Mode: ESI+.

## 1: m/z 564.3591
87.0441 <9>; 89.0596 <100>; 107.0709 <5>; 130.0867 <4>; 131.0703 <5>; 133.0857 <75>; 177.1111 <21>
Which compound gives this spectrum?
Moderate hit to dodecaethylene glycol, OCCOCCOCCOCCOCCOCCOCCOCCOCCOCCOCCOCCO; C24H50O13 as [M+NH4]+. The formula is firmer than the structure. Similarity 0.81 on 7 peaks. RT = 3.9 min.
Peak assignments: m/z 87.0441 C4H7O2+; m/z 89.0596 C4H9O2+; m/z 131.0703 C6H11O3+; m/z 133.0857 C6H13O3+; m/z 177.1111 C8H17O4+

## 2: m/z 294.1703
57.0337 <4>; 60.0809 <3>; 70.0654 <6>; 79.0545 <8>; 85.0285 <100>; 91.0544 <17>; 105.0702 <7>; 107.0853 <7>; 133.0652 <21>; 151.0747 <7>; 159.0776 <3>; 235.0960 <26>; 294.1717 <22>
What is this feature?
Level 3: C16H24NO4 | [M]+ | Phenylpropionyl-carnitine or isomer | C[N+](C)(C)CC(CC(=O)O)OC(=O)CCc1ccccc1. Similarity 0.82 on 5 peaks. RT = 4.6 min.
Peak assignments: m/z 60.0809 C3H10N+; m/z 85.0285 C4H5O2+; m/z 105.0702 C8H9+; m/z 133.0652 C9H9O+; m/z 235.0960 C13H15O4+; m/z 294.1717 C16H24NO4+ precursor

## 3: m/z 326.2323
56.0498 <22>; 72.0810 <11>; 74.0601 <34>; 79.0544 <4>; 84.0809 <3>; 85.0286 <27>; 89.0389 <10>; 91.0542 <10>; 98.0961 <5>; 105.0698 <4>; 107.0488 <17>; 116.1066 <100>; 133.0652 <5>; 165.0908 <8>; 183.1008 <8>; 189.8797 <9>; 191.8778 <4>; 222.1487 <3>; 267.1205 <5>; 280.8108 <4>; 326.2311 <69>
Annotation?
C18H31NO4, [M+H]+: Bisoprolol or an isomer (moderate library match). C(C)(C)OCCOCc1ccc(OCC(O)CNC(C)C)cc1. Class: Benzenoids / Benzene and substituted derivatives. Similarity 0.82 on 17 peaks. RT = 7.2 min.
Peak assignments: m/z 56.0498 C3H6N+; m/z 72.0810 C4H10N+; m/z 74.0601 C3H8NO+; m/z 89.0389 C7H5+; m/z 91.0542 C7H7+; m/z 98.0961 C6H12N+; m/z 105.0698 C8H9+; m/z 107.0488 C7H7O+; m/z 116.1066 C6H14NO+; m/z 133.0652 C9H9O+; m/z 222.1487 C13H20NO2+; m/z 326.2311 C18H32NO4+ precursor

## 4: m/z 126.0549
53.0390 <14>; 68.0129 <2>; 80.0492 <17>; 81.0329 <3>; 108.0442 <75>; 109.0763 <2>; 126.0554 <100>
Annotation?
[M+H]+ of 3-Hydroxypyridine-2-methanol (C6H7NO2); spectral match. OCc1ncccc1O The spectrum does not separate it from 6-(hydroxymethyl)pyridin-3-ol (OCc1ccc(O)cn1). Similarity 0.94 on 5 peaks. RT = 7.6 min.
Peak assignments: m/z 53.0390 C4H5+; m/z 68.0129 C3H2NO+; m/z 80.0492 C5H6N+; m/z 108.0442 C6H6NO+; m/z 126.0554 C6H8NO2+ precursor

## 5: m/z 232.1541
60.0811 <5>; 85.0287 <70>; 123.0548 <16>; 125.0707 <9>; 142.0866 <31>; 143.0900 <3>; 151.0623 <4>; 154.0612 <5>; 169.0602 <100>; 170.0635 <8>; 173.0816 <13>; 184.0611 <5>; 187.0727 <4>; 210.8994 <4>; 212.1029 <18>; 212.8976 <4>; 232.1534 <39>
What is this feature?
CAR 4:0, C11H21NO4, [M+H]+; acylcarnitine by its class-specific fragments. The spectrum gives chain length, not branching or attachment site. RT = 7.8 min.
Peak assignments: m/z 60.0811 C3H10N+; m/z 85.0287 C4H5O2+; m/z 142.0866 C7H12NO2+; m/z 173.0816 C8H13O4+; m/z 232.1534 C11H22NO4+ precursor

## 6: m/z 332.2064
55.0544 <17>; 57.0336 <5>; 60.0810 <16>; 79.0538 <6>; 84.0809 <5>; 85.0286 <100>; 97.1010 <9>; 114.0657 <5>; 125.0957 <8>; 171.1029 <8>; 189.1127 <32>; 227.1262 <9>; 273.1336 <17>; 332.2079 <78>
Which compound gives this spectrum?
acylcarnitine; CAR 9:1;O2; C16H29NO6; [M+H]+. The places of the oxygens and of any double bond are not determined. RT = 8.6 min.
Peak assignments: m/z 55.0544 C4H7+; m/z 57.0336 C3H5O+; m/z 60.0810 C3H10N+; m/z 79.0538 C6H7+; m/z 84.0809 C5H10N+; m/z 85.0286 C4H5O2+; m/z 97.1010 C7H13+; m/z 125.0957 C8H13O+; m/z 189.1127 C9H17O4+; m/z 273.1336 C13H21O6+; m/z 332.2079 C16H30NO6+ precursor

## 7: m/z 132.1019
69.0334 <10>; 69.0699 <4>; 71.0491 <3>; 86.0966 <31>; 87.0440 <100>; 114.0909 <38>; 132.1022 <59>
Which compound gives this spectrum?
C6H13NO2, [M+H]+: 2-(ethylamino)-2-methylpropanoic acid or an isomer (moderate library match). CCNC(C)(C)C(=O)O The isomer CCNCCCC(=O)O fits about as well. Compound class: Organic acids and derivatives / Carboxylic acids and derivatives. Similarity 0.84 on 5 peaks. RT = 10.2 min.
Peak assignments: m/z 69.0334 C4H5O+; m/z 71.0491 C4H7O+; m/z 86.0966 C5H12N+; m/z 87.0440 C4H7O2+; m/z 114.0909 C6H12NO+; m/z 132.1022 C6H14NO2+ precursor

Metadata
Organism or sample type: Homo sapiens
Instrument: Q Exactive
Preparation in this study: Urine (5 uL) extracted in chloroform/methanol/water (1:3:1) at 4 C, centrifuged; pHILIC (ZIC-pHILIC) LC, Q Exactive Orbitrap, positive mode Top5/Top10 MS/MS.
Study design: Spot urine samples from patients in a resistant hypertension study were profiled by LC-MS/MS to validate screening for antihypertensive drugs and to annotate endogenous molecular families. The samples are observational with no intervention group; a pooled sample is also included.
Run details: extract: chloroform/methanol/water (1:3:1); material: urine; method: pHILIC, Q Exactive, positive mode MS/MS; clinical group: resistant hypertension patients; smoking: ExSmoker
Study: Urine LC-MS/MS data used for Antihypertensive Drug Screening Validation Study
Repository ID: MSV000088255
